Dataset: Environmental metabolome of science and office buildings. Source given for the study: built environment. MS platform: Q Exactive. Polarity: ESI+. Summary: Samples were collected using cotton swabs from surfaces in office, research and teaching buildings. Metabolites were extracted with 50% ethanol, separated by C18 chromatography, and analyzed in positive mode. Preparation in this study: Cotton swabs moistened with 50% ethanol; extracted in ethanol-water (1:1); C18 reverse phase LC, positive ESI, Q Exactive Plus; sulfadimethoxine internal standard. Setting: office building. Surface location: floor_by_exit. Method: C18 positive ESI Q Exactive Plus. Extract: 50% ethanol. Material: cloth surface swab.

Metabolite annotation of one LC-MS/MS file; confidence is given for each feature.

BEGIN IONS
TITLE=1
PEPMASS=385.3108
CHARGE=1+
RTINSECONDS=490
81.0698 47 C6H9+
95.0854 84 C7H11+
107.0855 47 C8H11+
109.1011 63 C8H13+
121.1010 79 C9H13+
133.1010 34 C10H13+
135.1166 52 C10H15+
203.1791 43 C15H23+
358.1910 48
385.3087 100 C26H41O2+ precursor
END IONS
Ion formula C26H41O2+; adduct and structure open. Likely class: Steroids and steroid derivatives. Confidence 1.00.

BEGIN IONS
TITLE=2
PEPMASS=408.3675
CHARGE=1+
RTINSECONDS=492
57.0701 45 C4H9+
71.0855 43 C5H11+
81.0697 37 C6H9+
85.1011 27 C6H13+
89.0596 100
95.0854 29 C7H11+
133.0857 40
195.1222 39 C8H19O5+
257.0443 35
391.3431 32
END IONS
Likely formula C22H46O5 ([M+NH4]+, ion C22H50NO5+). Confidence 0.93.
Chance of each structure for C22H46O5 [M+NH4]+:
2-[2-[2-(2-tetradecoxyethoxy)ethoxy]ethoxy]ethanol, CCCCCCCCCCCCCCOCCOCCOCCOCCO (43%)
other (57%)

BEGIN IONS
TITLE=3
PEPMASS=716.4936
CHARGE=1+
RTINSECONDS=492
81.0698 23 C6H9+
83.0855 29 C6H11+
95.0854 25 C7H11+
97.1011 39 C7H13+
125.0959 51 C8H13O+
189.1118 45 C9H17O4+
213.1116 33 C11H17O4+
227.1273 100 C12H19O4+
401.2187 26
415.2312 24 C21H35O8+
END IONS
Likely formula C38H66O11 ([M+NH4]+, ion C38H70NO11+). Confidence 0.92.

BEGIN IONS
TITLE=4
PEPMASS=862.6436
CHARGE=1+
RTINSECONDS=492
71.0855 33 C5H11+
73.0648 12 C4H9O+
85.1011 23 C6H13+
87.0439 18 C4H7O2+
89.0596 100 C4H9O2+
97.1011 8 C7H13+
117.0909 10 C6H13O2+
130.0861 7
133.0858 55 C6H13O3+
177.1120 20 C8H17O4+
END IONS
Likely formula C43H88O15 ([M+NH4]+, ion C43H92NO15+). Likely class: Organooxygen compounds. Confidence 0.93.
Chance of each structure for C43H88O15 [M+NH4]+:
CCCCCCCCCCCCCCCOCCOCCOCCOCCOCCOCCOCCOCCOCCOCCOCCOCCOCCOCCO (30%)
other (70%)

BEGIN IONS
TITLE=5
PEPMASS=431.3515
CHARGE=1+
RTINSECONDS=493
57.0701 32 C4H9+
69.0699 35 C5H9+
71.0855 41 C5H11+
81.0698 100 C6H9+
95.0855 52 C7H11+
107.0855 29 C8H11+
121.1009 32 C9H13+
135.1166 49 C10H15+
163.1476 33 C12H19+
275.2735 44 C20H35+
END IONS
Ion formula C28H47O3+; adduct and structure open. Confidence 1.00.

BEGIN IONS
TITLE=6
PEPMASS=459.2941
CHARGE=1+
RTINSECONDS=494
57.0701 12 C4H9+
95.0854 8 C7H11+
127.0388 40 C6H7O3+
153.0179 10 C7H5O4+
171.0285 11 C7H7O5+
199.0234 100 C8H7O6+
217.0340 34 C8H9O7+
240.0501 6
273.0963 8 C12H17O7+
459.2927 11 C24H43O8+ precursor
END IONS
Likely formula C24H42O8 ([M+H]+, ion C24H43O8+). Confidence 0.93.
Chance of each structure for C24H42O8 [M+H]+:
tetrabutyl butane-1,2,3,4-tetracarboxylate, CCCCOC(=O)CC(C(=O)OCCCC)C(CC(=O)OCCCC)C(=O)OCCCC (37%)
tetrakis(2-methylpropyl) butane-1,2,3,4-tetracarboxylate, CC(C)COC(=O)CC(C(=O)OCC(C)C)C(CC(=O)OCC(C)C)C(=O)OCC(C)C (13%)
tetrabutan-2-yl butane-1,2,3,4-tetracarboxylate, CCC(C)OC(=O)CC(C(=O)OC(C)CC)C(CC(=O)OC(C)CC)C(=O)OC(C)CC (4%)
tetratert-butyl butane-1,2,3,4-tetracarboxylate, CC(C)(C)OC(=O)CC(C(=O)OC(C)(C)C)C(CC(=O)OC(C)(C)C)C(=O)OC(C)(C)C (3%)
other (43%)

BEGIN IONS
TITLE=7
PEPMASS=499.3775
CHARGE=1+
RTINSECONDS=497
95.0854 21 C7H11+
109.1012 14 C8H13+
121.1010 14 C9H13+
175.1479 57 C13H19+
189.1636 100 C14H21+
191.1792 65 C14H23+
203.1793 18 C15H23+
379.3351 16 C28H43+
439.3568 19 C30H47O2+
499.3768 62 C32H51O4+ precursor
END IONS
Ion formula C32H51O4+; adduct and structure open. Likely class: Prenol lipids. Confidence 1.00.

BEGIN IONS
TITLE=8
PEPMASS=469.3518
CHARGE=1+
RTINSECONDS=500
57.0701 52 C4H9+
71.0855 46 C5H11+
81.0698 36 C6H9+
83.0854 100 C6H11+
95.0854 47 C7H11+
97.1011 40 C7H13+
111.0803 45 C7H11O+
125.0959 39 C8H13O+
175.0963 56 C8H15O4+
469.3506 90 C27H49O6+ precursor
END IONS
Best ion formula, uncertain: C27H49O6+. Confidence 0.88.

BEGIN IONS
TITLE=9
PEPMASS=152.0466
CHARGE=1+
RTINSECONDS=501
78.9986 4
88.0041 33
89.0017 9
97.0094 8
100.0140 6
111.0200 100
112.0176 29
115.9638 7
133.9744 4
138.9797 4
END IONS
Unassigned.

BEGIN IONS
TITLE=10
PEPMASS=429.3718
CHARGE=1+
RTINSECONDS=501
69.0699 29 C5H9+
81.0699 42 C6H9+
83.0855 31 C6H11+
95.0854 52 C7H11+
107.0853 30 C8H11+
109.1011 34 C8H13+
135.1168 28 C10H15+
393.3513 50 C29H45+
411.3626 88 C29H47O+
429.3725 100 C29H49O2+ precursor
END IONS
Likely formula C29H48O2 ([M+H]+, ion C29H49O2+). Likely class: Steroids and steroid derivatives. Confidence 0.84.
Chance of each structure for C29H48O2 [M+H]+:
CCC(CCC(C)C1CCC2C3C(=O)C=C4CC(O)CCC4(C)C3CCC12C)C(C)C (12%)
6alpha-hydroxystigmast-4-en-3-one, CCC(CCC(C)C1CCC2C3CC(O)C4=CC(=O)CCC4(C)C3CCC12C)C(C)C (10%)
CCC(CCC(C)C1CCC2C3C(C=O)=C4CC(O)CCC4(C)C3CCC12C)C(C)C (5%)
other (73%)

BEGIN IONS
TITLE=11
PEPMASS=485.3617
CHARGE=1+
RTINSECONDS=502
81.0698 60 C6H9+
95.0854 86 C7H11+
109.1011 51 C8H13+
121.1011 19 C9H13+
123.1167 49 C9H15+
137.1324 100 C10H17+
149.1322 21 C11H17+
179.1793 18 C13H23+
245.1534 17 C16H21O2+
425.3411 83
END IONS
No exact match. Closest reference: Betulinic Acid, C=C(C)C1CCC2(C(=O)O)CCC3(C)C(CCC4C5(C)CCC(O)C(C)(C)C5CCC43C)C12 ([M+H-H2O]+ 439.3571), shifted by +46.0055 (+CH2O2). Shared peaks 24, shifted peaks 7. Ion formula C31H49O4+. Treat the relationship as a lead only.

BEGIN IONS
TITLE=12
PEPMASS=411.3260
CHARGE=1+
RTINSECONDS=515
81.0698 22 C6H9+
95.0854 19 C7H11+
109.1010 17 C8H13+
121.1010 12 C9H13+
133.1012 15 C10H13+
135.1166 13 C10H15+
147.1167 34 C11H15+
161.1322 100 C12H17+
191.1793 38 C14H23+
203.1793 14 C15H23+
END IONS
Best ion formula, uncertain: C28H43O2+. Confidence 0.50.

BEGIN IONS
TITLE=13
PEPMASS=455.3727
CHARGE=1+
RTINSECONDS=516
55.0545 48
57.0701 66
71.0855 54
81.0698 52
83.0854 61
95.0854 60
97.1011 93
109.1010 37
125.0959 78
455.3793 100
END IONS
Unassigned.

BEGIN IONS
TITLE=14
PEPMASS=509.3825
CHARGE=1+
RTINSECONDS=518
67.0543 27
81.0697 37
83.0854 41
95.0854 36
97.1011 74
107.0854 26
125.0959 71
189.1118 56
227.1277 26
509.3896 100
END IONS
Unassigned.

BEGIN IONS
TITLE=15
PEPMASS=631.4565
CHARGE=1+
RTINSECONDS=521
57.0701 66 C4H9+
71.0855 67 C5H11+
85.1010 70 C6H13+
95.0854 67 C7H11+
135.1166 54 C10H15+
149.1323 69 C11H17+
289.2884 61 C21H37+
379.3351 92 C28H43+
381.3511 78 C28H45+
425.3408 100 C29H45O2+
END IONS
Likely formula C38H62O7 ([M+H]+, ion C38H63O7+). Confidence 0.91.

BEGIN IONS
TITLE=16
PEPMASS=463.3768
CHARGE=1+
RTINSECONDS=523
57.0701 52 C4H9+
59.0493 27 C3H7O+
71.0855 50 C5H11+
83.0854 27 C6H11+
137.0596 28 C8H9O2+
139.0751 33 C8H11O2+
177.0909 100 C11H13O2+
179.0701 33 C10H11O3+
403.3577 32 C27H47O2+
445.3676 89 C29H49O3+
END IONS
Ion formula C29H51O4+; adduct and structure open. Confidence 0.99.

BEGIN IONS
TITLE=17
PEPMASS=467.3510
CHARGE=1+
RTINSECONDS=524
95.0854 100 C7H11+
109.1011 44 C8H13+
151.1115 34 C10H15O+
175.1479 63 C13H19+
187.1479 62 C14H19+
189.1637 26 C14H21+
201.1635 49 C15H21+
269.2260 26
407.3304 28 C29H43O+
467.3516 42 C31H47O3+ precursor
END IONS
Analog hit: methyl betulonate | C=C(C)C1CCC2(C(=O)OC)CCC3(C)C(CCC4C5(C)CCC(=O)C(C)(C)C5CCC43C)C12 | [M+H-H2O]+ | delta +15.9949 | +O. (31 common, 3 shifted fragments) Ion formula C31H47O3+. Likely change: an extra oxygen (hydroxylated or oxidized form). The formula is firmer than the structure.

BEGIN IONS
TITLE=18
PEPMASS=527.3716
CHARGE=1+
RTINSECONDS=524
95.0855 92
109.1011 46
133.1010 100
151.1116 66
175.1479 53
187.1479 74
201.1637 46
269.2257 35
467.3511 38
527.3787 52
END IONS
No confident match or formula.

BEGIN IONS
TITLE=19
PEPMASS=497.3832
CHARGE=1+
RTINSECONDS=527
57.0701 33 C4H9+
71.0855 29 C5H11+
81.0698 36 C6H9+
83.0854 24 C6H11+
95.0854 33 C7H11+
97.1010 40 C7H13+
121.1010 28 C9H13+
139.1115 31 C9H15O+
203.1274 29 C10H19O4+
497.3843 100 C29H53O6+ precursor
END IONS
C29H53O6+ fits the precursor and fragments; [M+H]+ of C29H52O6. Structure not assigned.

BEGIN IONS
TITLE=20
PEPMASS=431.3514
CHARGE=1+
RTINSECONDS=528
71.0856 44 C5H11+
81.0698 74 C6H9+
95.0855 61 C7H11+
107.0854 36 C8H11+
121.1011 36 C9H13+
135.1166 72 C10H15+
163.1481 38 C12H19+
275.2726 98 C20H35+
413.3398 100 C28H45O2+
431.3536 51 C28H47O3+ precursor
END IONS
Ion formula C28H47O3+; adduct and structure open. Confidence 1.00.

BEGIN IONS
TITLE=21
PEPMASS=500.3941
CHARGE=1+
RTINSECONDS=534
81.0698 50 C6H9+
101.0596 19 C5H9O2+
149.0959 18 C10H13O+
167.1065 49 C10H15O2+
191.1064 27 C12H15O2+
209.1170 100 C12H17O3+
227.1275 20 C12H19O4+
459.3228 73
460.3261 15
465.3567 27 C28H49O5+
END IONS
Likely formula C28H50O6 ([M+NH4]+, ion C28H54NO6+). Confidence 0.92.

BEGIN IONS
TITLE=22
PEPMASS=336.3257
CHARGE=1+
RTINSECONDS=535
67.0543 41 C5H7+
69.0699 67 C5H9+
81.0698 83 C6H9+
83.0854 75 C6H11+
95.0854 100 C7H11+
97.1012 58 C7H13+
109.1011 57 C8H13+
301.2887 40 C22H37+
319.2993 87 C22H39O+
336.3261 56 C22H42NO+ precursor
END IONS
Likely formula C22H41NO ([M+H]+, ion C22H42NO+). Confidence 0.93.

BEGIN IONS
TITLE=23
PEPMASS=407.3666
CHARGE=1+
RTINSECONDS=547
95.0855 37 C7H11+
107.0854 20 C8H11+
109.1011 29 C8H13+
121.1011 19 C9H13+
135.1166 22 C10H15+
149.1323 47 C11H17+
203.1794 23 C15H23+
269.2264 20 C20H29+
271.2419 19 C20H31+
407.3675 100 C30H47+ precursor
END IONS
Ion formula C30H47+; adduct and structure open. Confidence 0.97.

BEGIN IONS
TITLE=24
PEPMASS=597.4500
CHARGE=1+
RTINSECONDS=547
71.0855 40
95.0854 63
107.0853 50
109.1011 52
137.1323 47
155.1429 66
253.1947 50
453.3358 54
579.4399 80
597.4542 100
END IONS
Not annotated.

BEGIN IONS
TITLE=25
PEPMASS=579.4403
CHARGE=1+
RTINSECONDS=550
81.0698 7 C6H9+
95.0854 12 C7H11+
105.0698 7 C8H9+
107.0854 10 C8H11+
109.1011 9 C8H13+
119.0855 8 C9H11+
121.1011 8 C9H13+
203.1794 7 C15H23+
561.4290 22 C38H57O3+
579.4403 100 C38H59O4+ precursor
END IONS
Ion formula C38H59O4+; adduct and structure open. Confidence 0.98.

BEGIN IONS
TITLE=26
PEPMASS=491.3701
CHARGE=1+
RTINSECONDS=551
109.1010 4
189.0903 4
235.1302 100 C12H20NaO3+
236.1335 7
491.3696 89 C28H52NaO5+ precursor
END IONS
Likely formula C28H52O5 ([M+Na]+, ion C28H52NaO5+). Confidence 0.99.

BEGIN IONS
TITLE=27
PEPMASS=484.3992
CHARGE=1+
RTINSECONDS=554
55.0545 21 C4H7+
85.0647 36 C5H9O+
99.0440 100 C5H7O2+
101.0596 43 C5H9O2+
113.0595 42 C6H9O2+
129.0547 21 C6H9O3+
133.1010 50 C10H13+
175.1116 59 C12H15O+
193.1221 81 C12H17O2+
211.1326 83 C12H19O3+
END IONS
Ion formula C28H54NO5+; adduct and structure open. Confidence 0.96.

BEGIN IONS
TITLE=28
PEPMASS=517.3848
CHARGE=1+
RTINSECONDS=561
235.1304 7 C12H20NaO3+
261.1458 100 C14H22NaO3+
262.1496 9
517.3870 66 C30H54NaO5+ precursor
END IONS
Likely formula C30H54O5 ([M+Na]+, ion C30H54NaO5+). Confidence 0.99.

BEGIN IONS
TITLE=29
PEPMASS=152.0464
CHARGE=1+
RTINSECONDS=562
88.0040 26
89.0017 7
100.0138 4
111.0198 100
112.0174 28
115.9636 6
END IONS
Not annotated.

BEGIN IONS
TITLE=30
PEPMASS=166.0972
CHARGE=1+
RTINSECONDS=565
59.0606 5 C2H7N2+
83.0603 15 C4H7N2+
84.0443 6 C4H6NO+
124.0868 100 C6H10N3+
125.0709 9 C6H9N2O+
125.0820 29
125.0903 7
142.9666 6
148.0867 11 C8H10N3+
166.0971 51 C8H12N3O+ precursor
END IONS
Likely formula C8H11N3O ([M+H]+, ion C8H12N3O+). Confidence 0.89.
Chance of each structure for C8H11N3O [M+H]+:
N-(2,5-dimethylpyrimidin-4-yl)acetamide, CC(=O)Nc1nc(C)ncc1C (in silico) (9%)
CC(=O)Nc1cnc(C)nc1C (in silico) (4%)
CC(=O)Nc1nc(C)cnc1C (in silico) (4%)
other (83%)

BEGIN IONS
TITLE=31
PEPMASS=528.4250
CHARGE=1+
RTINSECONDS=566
81.0698 48 C6H9+
101.0596 17 C5H9O2+
109.1012 9 C8H13+
149.0958 17 C10H13O+
163.1118 14 C11H15O+
167.1067 42 C10H15O2+
191.1066 24 C12H15O2+
209.1170 100 C12H17O3+
227.1270 14 C12H19O4+
493.3887 48 C30H53O5+
END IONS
Likely formula C30H54O6 ([M+NH4]+, ion C30H58NO6+). Confidence 0.95.

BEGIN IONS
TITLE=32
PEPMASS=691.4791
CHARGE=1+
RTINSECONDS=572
57.0701 4 C4H9+
59.0496 3 C3H7O+
71.0856 4 C5H11+
83.0854 2 C6H11+
95.0855 2 C7H11+
109.1013 2 C8H13+
209.1147 6
435.2328 4 C18H29N9O4+•
503.3686 6
691.4727 100 C34H60FN10O4+ precursor
END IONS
Best formula C34H59FN10O4 as [M+H]+; not identified further.

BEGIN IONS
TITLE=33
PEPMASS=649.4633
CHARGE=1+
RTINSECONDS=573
59.0493 5 C3H7O+
71.0855 4 C5H11+
83.0854 4 C6H11+
95.0853 4 C7H11+
109.1012 6 C8H13+
195.0996 6 C9H16NaO3+
393.2231 13 C20H34NaO6+
477.3533 7 C27H50NaO5+
489.3541 6 C28H50NaO5+
649.4637 100 C36H66NaO8+ precursor
END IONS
Likely formula C36H66O8 ([M+Na]+, ion C36H66NaO8+). Confidence 0.92.

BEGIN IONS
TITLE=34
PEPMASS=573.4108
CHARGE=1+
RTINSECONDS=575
317.1718 100 C17H26NaO4+
318.1756 8
573.4122 61 C33H58NaO6+ precursor
END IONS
Likely formula C33H58O6 ([M+Na]+, ion C33H58NaO6+). Confidence 0.97.

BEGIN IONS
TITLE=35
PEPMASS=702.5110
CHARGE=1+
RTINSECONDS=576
59.0493 63 C3H7O+
97.1011 50 C7H13+
125.0960 88 C8H13O+
189.1119 48 C9H17O4+
203.1274 37 C10H19O4+
227.1275 100 C12H19O4+
429.2478 76 C22H37O8+
483.3656 51
497.3835 49 C29H53O6+
702.5007 36
END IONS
Likely formula C38H68O10 ([M+NH4]+, ion C38H72NO10+). Likely class: Glycerolipids. Confidence 0.98.

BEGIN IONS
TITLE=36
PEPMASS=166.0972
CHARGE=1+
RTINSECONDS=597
59.0606 4
83.0602 13 C4H7N2+
84.0443 5 C4H6NO+
107.0602 3
124.0868 100 C6H10N3+
125.0710 7 C6H9N2O+
125.0820 54
125.0901 7
148.0865 6 C8H10N3+
166.0971 41 C8H12N3O+ precursor
END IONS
Likely formula C8H11N3O ([M+H]+, ion C8H12N3O+). Confidence 0.90.
Chance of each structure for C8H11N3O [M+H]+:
N-(2,5-dimethylpyrimidin-4-yl)acetamide, CC(=O)Nc1nc(C)ncc1C (in silico) (9%)
CC(=O)Nc1cnc(C)nc1C (in silico) (4%)
CC(=O)Nc1nc(C)cnc1C (in silico) (4%)
other (83%)

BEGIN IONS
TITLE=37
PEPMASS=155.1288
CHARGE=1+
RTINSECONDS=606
69.0447 28 C3H5N2+
72.0807 24 C4H10N+
98.0473 25
110.0711 100 C5H8N3+
111.0915 34 C6H11N2+
112.0869 34 C5H10N3+
114.0164 33
114.0912 85
114.1024 52 C5H12N3+
155.1287 90 C7H15N4+ precursor
END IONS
Ion formula C7H15N4+; adduct and structure open. Confidence 0.99.

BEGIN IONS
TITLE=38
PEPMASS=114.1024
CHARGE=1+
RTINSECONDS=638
54.0341 12 C3H4N+
59.0368 5
70.0651 19 C4H8N+
72.0807 11 C4H10N+
73.0759 5 C3H9N2+
83.0602 100 C4H7N2+
84.0636 16
96.0806 14
97.0759 17 C5H9N2+
114.1023 35 C5H12N3+ precursor
END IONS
Likely formula C5H11N3 ([M+H]+, ion C5H12N3+). Confidence 0.94.
